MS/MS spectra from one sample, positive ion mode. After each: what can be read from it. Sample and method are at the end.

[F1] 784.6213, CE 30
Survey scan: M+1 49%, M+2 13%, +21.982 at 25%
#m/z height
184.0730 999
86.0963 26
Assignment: Composition C45H87NO7P+; not identified further. Observed at 873 s.

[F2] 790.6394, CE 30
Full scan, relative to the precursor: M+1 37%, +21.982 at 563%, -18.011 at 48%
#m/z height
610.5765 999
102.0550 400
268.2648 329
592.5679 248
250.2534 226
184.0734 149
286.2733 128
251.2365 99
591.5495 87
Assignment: Ion C44H88NO10+, likely [M+H]+ of C44H87NO10; structure open. Observed at 875 s.

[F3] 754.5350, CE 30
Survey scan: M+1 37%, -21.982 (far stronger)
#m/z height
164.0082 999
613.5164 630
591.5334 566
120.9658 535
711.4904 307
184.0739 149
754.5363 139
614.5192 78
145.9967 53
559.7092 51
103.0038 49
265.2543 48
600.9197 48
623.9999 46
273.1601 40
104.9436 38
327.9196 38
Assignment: Composition C40H78NNaO8P+; not identified further. Observed at 875 s.

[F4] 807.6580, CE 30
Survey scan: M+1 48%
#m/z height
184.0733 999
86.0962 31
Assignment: Composition C44H92N2O8P+; not identified further. Class: Glycerophospholipids. Observed at 877 s.

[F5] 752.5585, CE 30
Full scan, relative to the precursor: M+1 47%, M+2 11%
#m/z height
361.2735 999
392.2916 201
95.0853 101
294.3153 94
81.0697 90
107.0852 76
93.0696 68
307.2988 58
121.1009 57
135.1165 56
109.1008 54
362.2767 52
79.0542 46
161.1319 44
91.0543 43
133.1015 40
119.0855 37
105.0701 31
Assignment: Fragment formulas: 392.2916 C20H43NO4P+, 361.2735 C23H37O3+, 294.3153 C20H40N+, 95.0853 C7H11+. Composition C43H79NO7P+; not identified further. Observed at 879 s.

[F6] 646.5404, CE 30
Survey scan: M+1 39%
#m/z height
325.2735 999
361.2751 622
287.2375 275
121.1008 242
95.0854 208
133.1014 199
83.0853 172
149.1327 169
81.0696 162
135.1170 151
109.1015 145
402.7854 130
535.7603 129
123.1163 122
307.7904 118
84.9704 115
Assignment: Peaks explained: 325.2735 C20H37O3+, 149.1327 C11H17+, 133.1014 C10H13+, 121.1008 C9H13+, 95.0854 C7H11+, 83.0853 C6H11+. Ion C40H72NO5+, likely [M+NH4]+ of C40H68O5; structure open. Observed at 880 s.

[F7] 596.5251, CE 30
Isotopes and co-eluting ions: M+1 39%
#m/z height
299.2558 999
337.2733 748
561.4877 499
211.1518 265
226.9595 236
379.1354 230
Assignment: Fragment formulas: 561.4877 C36H65O4+, 337.2733 C21H37O3+. Fragments are those of a diacylglycerol. Mass fits DG 15:0_18:2, C36H66O5, as [M+NH4]+. Observed at 884 s.

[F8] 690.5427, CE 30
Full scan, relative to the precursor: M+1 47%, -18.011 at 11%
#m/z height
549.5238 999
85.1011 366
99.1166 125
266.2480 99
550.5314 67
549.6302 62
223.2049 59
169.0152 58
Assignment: Composition C38H77NO7P+; not identified further. Class: Glycerophospholipids. Observed at 889 s.

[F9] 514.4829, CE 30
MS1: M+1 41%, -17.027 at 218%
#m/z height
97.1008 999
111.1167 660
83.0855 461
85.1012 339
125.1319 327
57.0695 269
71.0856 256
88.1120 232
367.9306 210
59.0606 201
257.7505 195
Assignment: Composition C31H64NO4+; not identified further. Observed at 890 s.

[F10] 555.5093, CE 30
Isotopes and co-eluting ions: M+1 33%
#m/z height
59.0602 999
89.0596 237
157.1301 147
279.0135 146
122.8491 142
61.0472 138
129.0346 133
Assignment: Composition C33H67N2O4+; not identified further. This ion alone may not settle the call. Observed at 891 s.

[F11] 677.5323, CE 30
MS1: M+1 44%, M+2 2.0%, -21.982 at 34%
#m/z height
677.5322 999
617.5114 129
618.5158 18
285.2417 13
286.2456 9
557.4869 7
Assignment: Ion C39H74NaO7+, likely [M+Na]+ of C39H74O7; structure open. Observed at 893 s.

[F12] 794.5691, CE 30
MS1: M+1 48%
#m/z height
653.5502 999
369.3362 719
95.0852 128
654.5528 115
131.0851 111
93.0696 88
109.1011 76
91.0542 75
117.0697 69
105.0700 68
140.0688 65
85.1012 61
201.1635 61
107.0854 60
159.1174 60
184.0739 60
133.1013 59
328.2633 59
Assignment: Composition C45H81NO8P+; not identified further. Observed at 894 s.

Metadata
Organism or sample type: Caenorhabditis elegans
Instrument: Thermo Orbitrap ID-X Tribrid
Study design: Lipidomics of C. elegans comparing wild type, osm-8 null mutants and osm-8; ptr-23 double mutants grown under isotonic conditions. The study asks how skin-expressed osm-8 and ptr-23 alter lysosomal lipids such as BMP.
Material: whole worms (day 1 adults)
Method: positive mode lipidomics, C18
Medium: NGM plates with OP50, 51 mM NaCl
Time: day 1 adult
Genotype: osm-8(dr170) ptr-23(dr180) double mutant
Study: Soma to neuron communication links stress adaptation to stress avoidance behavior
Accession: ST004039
